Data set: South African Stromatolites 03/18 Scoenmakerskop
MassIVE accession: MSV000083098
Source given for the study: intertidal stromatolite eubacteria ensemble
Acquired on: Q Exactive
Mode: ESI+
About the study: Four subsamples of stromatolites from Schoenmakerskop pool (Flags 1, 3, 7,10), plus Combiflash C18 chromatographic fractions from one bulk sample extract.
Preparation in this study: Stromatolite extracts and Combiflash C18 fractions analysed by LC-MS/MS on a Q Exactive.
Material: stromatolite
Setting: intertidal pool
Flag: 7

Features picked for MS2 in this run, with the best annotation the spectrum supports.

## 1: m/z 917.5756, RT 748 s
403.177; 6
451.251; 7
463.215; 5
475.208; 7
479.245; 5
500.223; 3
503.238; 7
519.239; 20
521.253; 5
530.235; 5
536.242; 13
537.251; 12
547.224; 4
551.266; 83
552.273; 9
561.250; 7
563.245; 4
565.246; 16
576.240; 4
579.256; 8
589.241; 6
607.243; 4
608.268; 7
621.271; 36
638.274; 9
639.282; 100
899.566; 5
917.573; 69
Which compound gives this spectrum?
No annotation.

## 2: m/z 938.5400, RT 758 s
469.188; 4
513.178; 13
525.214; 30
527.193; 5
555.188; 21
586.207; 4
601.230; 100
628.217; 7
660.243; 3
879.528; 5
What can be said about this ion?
Unassigned.

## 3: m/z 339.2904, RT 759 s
79.054; 6 C6H7+
81.070; 25 C6H9+
83.086; 27 C6H11+
85.101; 5 C6H13+
91.905; 5
93.070; 8 C7H9+
95.086; 27 C7H11+
97.101; 22 C7H13+
107.086; 10 C8H11+
109.101; 12 C8H13+
111.117; 7 C8H15+
121.101; 21 C9H13+
123.117; 5 C9H15+
135.117; 14 C10H15+
149.133; 4 C11H17+
163.148; 7 C12H19+
247.243; 7 C18H31+
265.252; 5 C18H33O+
339.290; 100 precursor
Best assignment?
Composition C21H39O3+; not identified further. Likely class: Glycerolipids.

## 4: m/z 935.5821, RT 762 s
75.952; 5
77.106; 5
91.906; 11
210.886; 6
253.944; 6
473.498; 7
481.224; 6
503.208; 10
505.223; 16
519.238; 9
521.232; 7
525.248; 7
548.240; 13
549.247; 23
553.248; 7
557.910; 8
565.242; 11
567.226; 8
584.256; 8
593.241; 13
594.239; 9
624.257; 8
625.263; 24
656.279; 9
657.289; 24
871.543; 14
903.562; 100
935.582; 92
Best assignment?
No annotation.

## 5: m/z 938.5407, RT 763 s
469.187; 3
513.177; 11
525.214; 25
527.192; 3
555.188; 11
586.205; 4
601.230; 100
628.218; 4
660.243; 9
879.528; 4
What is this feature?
No annotation.

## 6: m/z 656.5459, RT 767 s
85.101; 1
91.902; 1
91.907; 1
95.085; 1
97.064; 1
100.112; 3 C6H14N+
109.101; 1
111.117; 1
144.102; 7 C7H14NO2+
152.077; 1
162.112; 2 C7H16NO3+
178.998; 1
218.139; 1
236.150; 28 C10H22NO5+
376.266; 1
388.301; 1
401.314; 1
402.317; 2
405.671; 1
414.321; 1 C23H44NO5+
428.338; 6 C24H46NO5+
432.325; 2
432.372; 2
442.353; 2 C25H48NO5+
446.348; 17 C24H48NO6+
460.364; 6 C25H50NO6+
474.379; 1
656.545; 100 precursor
What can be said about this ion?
[M+H]+ of DGTS 28:0, C38H73NO7 (rule-based lipid annotation).

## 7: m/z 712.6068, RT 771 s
91.904; 3
95.086; 2
104.107; 15
132.103; 2
144.102; 13 C7H14NO2+
162.113; 4 C7H16NO3+
236.150; 71 C10H22NO5+
237.153; 5
238.155; 2
442.356; 2
456.368; 17 C26H50NO5+
460.359; 2
473.371; 2
474.380; 34 C26H52NO6+
475.387; 2
476.390; 2
488.397; 3
694.602; 2
712.607; 100 precursor
Best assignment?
Fragments are those of a DGTS or DGTA betaine lipid. Mass fits DGTS 32:0, C42H81NO7, as [M+H]+.

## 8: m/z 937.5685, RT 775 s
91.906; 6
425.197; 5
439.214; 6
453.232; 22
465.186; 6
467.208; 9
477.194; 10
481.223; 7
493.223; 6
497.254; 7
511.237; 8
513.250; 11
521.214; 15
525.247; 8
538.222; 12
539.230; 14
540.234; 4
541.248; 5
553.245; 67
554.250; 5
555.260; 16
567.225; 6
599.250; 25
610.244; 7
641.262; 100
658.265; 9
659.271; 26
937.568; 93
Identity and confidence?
Unknown.

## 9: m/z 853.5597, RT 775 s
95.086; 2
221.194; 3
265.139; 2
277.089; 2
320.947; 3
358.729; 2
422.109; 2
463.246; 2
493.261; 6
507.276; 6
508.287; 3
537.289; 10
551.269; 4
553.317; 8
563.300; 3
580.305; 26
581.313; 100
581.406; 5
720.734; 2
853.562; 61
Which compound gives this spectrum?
No confident match or formula.

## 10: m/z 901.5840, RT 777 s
459.214; 4
475.208; 4
484.227; 2
485.234; 13
486.204; 3
503.245; 10
513.229; 3
515.245; 18
531.239; 53 C33H31N4O3+
541.223; 3
549.250; 4
559.235; 24 C34H31N4O4+
563.266; 37 C34H35N4O4+
590.253; 3
591.261; 100 C35H35N4O5+
622.279; 5
623.287; 21 C36H39N4O6+
869.557; 6 C55H73N4O5+
901.584; 7 precursor
Annotation?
C56H77N4O6+; most likely C56H76N4O6 as [M+H]+. No structure assigned. Likely class: Tetrapyrroles and derivatives.

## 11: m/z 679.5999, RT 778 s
81.070; 3
83.086; 5 C6H11+
91.905; 2
95.086; 3 C7H11+
97.101; 4 C7H13+
109.101; 4 C8H13+
111.117; 2
115.087; 71 C5H11N2O+
116.071; 25 C5H10NO2+
121.101; 3 C9H13+
133.097; 2
135.117; 3 C10H15+
141.066; 2
149.133; 2
265.253; 3 C18H33O+
292.262; 2
324.253; 2
338.269; 28 C20H36NO3+
350.270; 2
352.286; 4 C21H38NO3+
361.321; 3 C23H41N2O+
366.300; 8 C22H40NO3+
379.332; 19 C23H43N2O2+
380.316; 6 C23H42NO3+
397.344; 16 C23H45N2O3+
592.460; 3
661.590; 4 C41H77N2O4+
679.599; 100 precursor
Best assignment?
C41H79N2O5+; most likely C41H78N2O5 as [M+H]+. No structure assigned. Likely class: Carboxylic acids and derivatives.
Candidates for C41H78N2O5 [M+H]+, with the chance of each: CCCCCCCCC=CCCCCCCCC(=O)OC(CCCCCCCCCCCCCCC)CC(=O)NC(CCCN)C(=O)O (in silico) 0.10 | CCCCCCCCC=CCCCCCCCC(=O)OC(CCCCCCCCC)CCCCCCCC(=O)NC(CCCN)C(=O)O 0.10 | other 0.80

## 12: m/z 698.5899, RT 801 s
81.070; 2
83.086; 2
95.086; 2
116.071; 2
135.117; 2
144.102; 13 C7H14NO2+
162.113; 2
218.138; 1
236.150; 69 C10H22NO5+
442.353; 9 C25H48NO5+
446.349; 3
456.369; 11 C26H50NO5+
460.363; 18 C25H50NO6+
470.386; 3 C27H52NO5+
474.379; 24 C26H52NO6+
488.397; 4 C27H54NO6+
595.568; 1
698.594; 100 precursor
Identity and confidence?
Level 3: DGTS 31:0 | C41H79NO7 | [M+H]+. Sum composition; the individual chains are not resolved.

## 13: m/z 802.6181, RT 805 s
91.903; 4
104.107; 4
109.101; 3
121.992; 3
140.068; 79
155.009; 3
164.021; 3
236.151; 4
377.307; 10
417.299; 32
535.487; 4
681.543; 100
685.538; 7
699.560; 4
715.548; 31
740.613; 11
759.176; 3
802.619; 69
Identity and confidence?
Not annotated.

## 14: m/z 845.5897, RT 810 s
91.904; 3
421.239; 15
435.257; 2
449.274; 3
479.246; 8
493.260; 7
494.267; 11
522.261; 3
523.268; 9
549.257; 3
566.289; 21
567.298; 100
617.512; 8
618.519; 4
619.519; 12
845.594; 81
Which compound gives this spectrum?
No confident match or formula.

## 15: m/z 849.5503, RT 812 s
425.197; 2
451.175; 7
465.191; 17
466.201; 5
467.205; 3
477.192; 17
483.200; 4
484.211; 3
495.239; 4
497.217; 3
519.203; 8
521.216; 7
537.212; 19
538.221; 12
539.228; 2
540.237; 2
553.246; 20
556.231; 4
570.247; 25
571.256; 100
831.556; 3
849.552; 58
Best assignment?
Not annotated.

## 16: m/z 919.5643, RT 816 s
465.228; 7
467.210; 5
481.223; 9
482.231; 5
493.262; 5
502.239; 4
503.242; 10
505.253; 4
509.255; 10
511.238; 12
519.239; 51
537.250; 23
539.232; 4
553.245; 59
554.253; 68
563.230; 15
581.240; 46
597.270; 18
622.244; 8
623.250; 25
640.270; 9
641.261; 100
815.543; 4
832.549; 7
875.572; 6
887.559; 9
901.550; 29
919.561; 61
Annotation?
Unassigned.

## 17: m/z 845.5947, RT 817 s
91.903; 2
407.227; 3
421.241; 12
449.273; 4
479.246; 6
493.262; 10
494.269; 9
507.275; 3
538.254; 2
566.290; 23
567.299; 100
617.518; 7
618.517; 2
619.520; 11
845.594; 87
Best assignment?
No annotation.

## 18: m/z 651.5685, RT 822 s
81.070; 2
84.081; 4
97.076; 2
97.101; 3
115.087; 100 C5H11N2O+
116.071; 13 C5H10NO2+
129.102; 11 C6H13N2O+
133.097; 3
141.066; 2
159.076; 2
237.221; 3
333.291; 6 C21H37N2O+
351.301; 23 C21H39N2O2+
352.285; 6 C21H38NO3+
365.317; 3
369.312; 13 C21H41N2O3+
377.316; 3
379.332; 3
395.327; 2
397.343; 6 C23H45N2O3+
633.558; 5 C39H73N2O4+
651.568; 41 precursor
Best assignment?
C39H75N2O5+; most likely C39H74N2O5 as [M+H]+. No structure assigned.
Candidates for C39H74N2O5 [M+H]+, with the chance of each: CCCCCCCCC=CCCCCCCCC(=O)OC(CCCCCCCCCCCCC)CC(=O)NC(CCCN)C(=O)O (in silico) 0.09 | CCCCCCCCC=CCCCCCCCC(=O)OC(CCCCCCCC)CCCCCCC(=O)NC(CCCN)C(=O)O 0.07 | other 0.84

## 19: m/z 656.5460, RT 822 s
115.087; 2
144.102; 11 C7H14NO2+
162.112; 3
236.150; 71 C10H22NO5+
400.307; 2
414.321; 2
418.317; 3
428.338; 17 C24H46NO5+
432.332; 3
442.354; 3
446.348; 31 C24H48NO6+
456.369; 2
460.363; 6 C25H50NO6+
474.380; 7 C26H52NO6+
656.546; 100 precursor
Best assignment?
Lipid: DGTS 28:0 (C38H73NO7, [M+H]+).

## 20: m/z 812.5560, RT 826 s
81.070; 9 C6H9+
83.086; 8 C6H11+
85.101; 7 C6H13+
91.908; 3
94.943; 3
95.086; 12 C7H11+
97.102; 5 C7H13+
109.029; 3
109.101; 8 C8H13+
111.117; 3
123.117; 5 C9H15+
127.039; 3
137.133; 4
239.237; 9 C16H31O+
266.281; 4
291.302; 3
313.274; 100 C19H37O3+
398.656; 3
465.253; 3
536.519; 3
539.288; 10 C25H47O10S+
551.504; 37 C35H67O4+
568.532; 11 C35H70NO4+
Annotation?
Lipid: SQDG 16:0_16:0 (C41H78O12S, [M+NH4]+).
